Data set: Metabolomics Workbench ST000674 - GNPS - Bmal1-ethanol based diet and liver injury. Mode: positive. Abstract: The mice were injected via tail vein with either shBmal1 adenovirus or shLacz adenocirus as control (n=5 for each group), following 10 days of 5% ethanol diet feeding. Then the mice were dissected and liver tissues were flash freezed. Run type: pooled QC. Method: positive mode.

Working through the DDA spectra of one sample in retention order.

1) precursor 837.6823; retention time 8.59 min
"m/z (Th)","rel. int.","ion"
"654.6158","13",""
"778.6076","24","C44H86NNaO6P+ (C3H9N lost)"
"837.6790","100","C47H95N2NaO6P+ precursor"
Result: [M+Na]+ of SM 42:1;O2, C47H95N2O6P.

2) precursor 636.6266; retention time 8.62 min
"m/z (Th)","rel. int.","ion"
"252.2689","8","C17H34N+"
"264.2682","53","C18H34N+"
"282.2797","13","C18H36NO+"
"588.6080","5","C40H78NO+ (CH4O2 lost)"
"600.6065","22","C41H78NO+ (2 H2O lost)"
"618.6160","100","C41H80NO2+ (H2O lost)"
"636.6273","25","C41H82NO3+ precursor"
Result: Cer 18:1;O2/23:0, C41H81NO3, [M+H]+; ceramide by its class-specific fragments.

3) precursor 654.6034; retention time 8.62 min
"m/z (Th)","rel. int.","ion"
"339.2894","32","C21H39O3+"
"341.3069","6","C21H41O3+"
"353.3040","6","C22H41O3+"
"355.3206","34","C22H43O3+"
"619.5658","100","C40H75O4+ (H2O + NH3 lost)"
"637.5737","6","C40H77O5+ (NH3 lost)"
"654.6016","45","C40H80NO5+ precursor"
Result: Head-group and chain ions give diacylglycerol: DG 18:1_19:0, C40H76O5, [M+NH4]+.

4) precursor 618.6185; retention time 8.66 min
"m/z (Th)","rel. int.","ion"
"250.2528","4","C17H32N+"
"252.2681","6","C17H34N+"
"264.2687","50","C18H34N+"
"282.2791","9","C18H36NO+"
"588.6075","3","C40H78NO+ (CH2O lost)"
"600.6067","15","C41H78NO+ (H2O lost)"
"618.6169","100","C41H80NO2+ precursor"
Result: Composition C41H80NO2+; not identified further. Class: Sphingolipids.

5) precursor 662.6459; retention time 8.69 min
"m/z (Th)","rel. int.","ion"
"262.2526","5","C18H32N+"
"264.2682","31","C18H34N+"
"626.6205","10","C43H80NO+ (2 H2O lost)"
"644.6328","100","C43H82NO2+ (H2O lost)"
"662.6468","24","C43H84NO3+ precursor"
Result: Lipid: Cer 18:1;O2/25:1 (C43H83NO3, [M+H]+).

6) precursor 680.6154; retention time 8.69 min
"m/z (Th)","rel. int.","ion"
"339.2893","22","C21H39O3+"
"353.3051","7","C22H41O3+"
"367.3229","7","C23H43O3+"
"381.3359","26","C24H45O3+"
"383.3516","9","C24H47O3+"
"407.3137","4",""
"551.3318","5",""
"607.3875","6",""
"645.5806","100","C42H77O4+ (H2O + NH3 lost)"
"663.4524","18",""
"663.5898","6","C42H79O5+ (NH3 lost)"
"680.6084","56",""
Result: diacylglycerol; DG 18:1_21:1; C42H78O5; [M+NH4]+.

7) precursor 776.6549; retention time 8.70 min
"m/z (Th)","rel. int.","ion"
"184.0738","16","C5H15NO4P+"
"573.4842","1",""
"575.5013","1",""
"601.5148","11",""
"776.6513","100","C44H91NO7P+ precursor"
Result: Level 3: PC O-36:0 | C44H90NO7P | [M+H]+.

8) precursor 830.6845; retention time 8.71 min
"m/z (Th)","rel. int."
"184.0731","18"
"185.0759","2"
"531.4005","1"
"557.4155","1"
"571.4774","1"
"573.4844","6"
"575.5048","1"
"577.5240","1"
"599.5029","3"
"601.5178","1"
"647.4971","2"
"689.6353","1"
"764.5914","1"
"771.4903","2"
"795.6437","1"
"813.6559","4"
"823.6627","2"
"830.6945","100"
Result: Unknown.

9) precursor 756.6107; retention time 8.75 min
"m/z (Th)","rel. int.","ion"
"184.0740","11",""
"293.2247","2",""
"311.2363","3","C22H31O+"
"411.3468","29","C25H47O4+"
"455.3150","4","C29H43O4+"
"483.3479","4","C31H47O4+"
"573.4832","3",""
"623.5042","4","C41H67O4+"
"651.5372","4","C43H71O4+"
"739.5867","4","C47H79O6+ (NH3 lost)"
"756.6081","100","C47H82NO6+ precursor"
Result: [M+NH4]+ of TG 44:6, C47H78O6 (rule-based lipid annotation). Sum composition; the individual chains are not resolved.

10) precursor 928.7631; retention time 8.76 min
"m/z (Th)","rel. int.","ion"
"293.2117","10","C18H29O3+"
"601.5191","31","C39H69O4+"
"605.4763","3","C37H65O6+"
"629.4771","54","C39H65O6+"
"631.4926","42","C39H67O6+"
"655.4974","4","C41H67O6+"
"893.7236","10","C57H97O7+ (H2O + NH3 lost)"
"911.7366","12","C57H99O8+ (NH3 lost)"
"928.7579","100","C57H102NO8+ precursor"
Result: C57H102NO8+; most likely C57H98O8 as [M+NH4]+. No structure assigned. Class: Glycerolipids.

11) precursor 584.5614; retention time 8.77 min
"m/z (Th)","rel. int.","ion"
"239.2370","24","C16H31O+"
"265.2512","4",""
"267.2670","8","C18H35O+"
"283.2603","7",""
"297.2447","4","C18H33O3+"
"521.4910","4","C34H65O3+ (C2H9NO lost)"
"567.5339","100","C36H71O4+ (NH3 lost)"
"584.5636","23","C36H74NO4+ precursor"
Result: C36H74NO4+; most likely C36H70O4 as [M+NH4]+. No structure assigned. Class: Fatty Acyls.

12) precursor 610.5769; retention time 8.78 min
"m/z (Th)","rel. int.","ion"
"247.2435","5","C18H31+"
"265.2528","15","C18H33O+"
"311.2971","6","C20H39O2+"
"529.4958","15","C36H65O2+ (C2H11NO2 lost)"
"547.5074","71","C36H67O3+ (C2H9NO lost)"
"575.5020","8",""
"593.5489","100","C38H73O4+ (NH3 lost)"
"610.5727","36","C38H76NO4+ precursor"
Result: C38H76NO4+; most likely C38H72O4 as [M+NH4]+. No structure assigned.
Chance of each structure for C38H72O4 [M+NH4]+: 2-[(Z)-octadec-9-enoyl]oxyicosanoic acid, CCCCCCCCC=CCCCCCCCC(=O)OC(CCCCCCCCCCCCCCCCCC)C(=O)O (0.08); not listed (0.92)

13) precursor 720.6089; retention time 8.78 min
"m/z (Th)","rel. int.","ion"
"184.0749","1",""
"393.3010","3","C24H41O4+"
"395.3143","3","C24H43O4+"
"397.3342","3","C24H45O4+"
"421.3312","22","C26H45O4+"
"423.3470","22","C26H47O4+"
"447.3437","5",""
"449.3606","2","C28H49O4+"
"573.4897","3","C37H65O4+"
"575.4984","4",""
"579.5338","3","C37H71O4+"
"601.5151","32",""
"629.5530","5","C41H73O4+ (C3H9NO2 lost)"
"685.5794","2","C44H77O5+ (H2O + NH3 lost)"
"703.5927","7","C44H79O6+ (NH3 lost)"
"720.6129","100","C44H82NO6+ precursor"
Result: triacylglycerol; TG 41:3; C44H78O6; [M+NH4]+.

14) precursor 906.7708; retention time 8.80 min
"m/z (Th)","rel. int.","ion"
"277.2173","3","C18H29O2+"
"351.2519","1","C21H35O4+"
"467.3724","2","C28H51O5+"
"491.3716","3",""
"493.3902","3","C30H53O5+"
"507.4094","2",""
"533.4196","3","C33H57O5+"
"561.4589","1",""
"575.5079","2","C37H67O4+"
"577.5181","22","C37H69O4+"
"589.4827","16","C37H65O5+"
"591.4954","1",""
"603.5345","2","C39H71O4+"
"607.4910","3","C37H67O6+"
"615.4976","23",""
"633.5074","4","C39H69O6+"
"647.5114","7","C39H69NO6+•"
"747.6102","6","C46H83O7+"
"771.6558","2",""
"819.6663","2",""
"853.7214","7",""
"871.7329","31",""
"889.6893","2",""
"889.7357","4",""
"906.7690","100","C55H104NO8+ precursor"
Result: Formula only (level 4): ion C55H104NO8+; adduct uncertain.

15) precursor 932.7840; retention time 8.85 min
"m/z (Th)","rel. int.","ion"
"277.2155","2","C18H29O2+"
"339.2918","2","C21H39O3+"
"351.2564","2",""
"491.3701","2","C37H47+"
"493.3886","4","C30H53O5+"
"533.4232","3","C33H57O5+"
"575.5063","2","C37H67O4+"
"577.5181","2","C37H69O4+"
"597.4884","2",""
"601.5168","2","C39H69O4+"
"603.5346","21","C39H71O4+"
"613.4907","2",""
"615.4968","30","C39H67O5+"
"617.5101","2",""
"633.5087","5","C39H69O6+"
"773.6274","9","C48H85O7+"
"797.6641","2",""
"815.6911","1","C55H91O4+"
"879.7487","6","C57H99O6+ (2 H2O + NH3 lost)"
"897.7510","31","C57H101O7+ (H2O + NH3 lost)"
"915.7034","2",""
"915.7582","5",""
"932.7869","100","C57H106NO8+ precursor"
Result: Best ion formula, uncertain: C57H106NO8+.

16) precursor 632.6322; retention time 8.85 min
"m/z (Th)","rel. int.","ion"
"252.2692","7","C17H34N+"
"264.2689","57","C18H34N+"
"282.2802","12","C18H36NO+"
"368.3902","3","C24H50NO+"
"602.6221","5","C41H80NO+ (CH2O lost)"
"614.6238","18","C42H80NO+ (H2O lost)"
"632.6332","100","C42H82NO2+ precursor"
Result: Composition C42H82NO2+; not identified further. Class: Sphingolipids.

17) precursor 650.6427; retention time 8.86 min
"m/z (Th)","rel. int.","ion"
"252.2688","16","C17H34N+"
"264.2682","57","C18H34N+"
"282.2791","24","C18H36NO+"
"368.3899","8","C24H50NO+"
"602.6230","14","C41H80NO+ (CH4O2 lost)"
"614.6224","44","C42H80NO+ (2 H2O lost)"
"632.6320","100","C42H82NO2+ (H2O lost)"
"650.6417","23","C42H84NO3+ precursor"
Result: Head-group and chain ions give ceramide: Cer 18:1;O2/24:0, C42H83NO3, [M+H]+.

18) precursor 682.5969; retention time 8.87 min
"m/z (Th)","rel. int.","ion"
"381.3036","2",""
"383.3161","39","C23H43O4+"
"409.3321","53","C25H45O4+"
"577.5191","53","C37H69O4+"
"664.6566","5",""
"682.5993","100","C41H80NO6+ precursor"
Result: [M+NH4]+ of TG 38:1, C41H76O6 (rule-based lipid annotation).
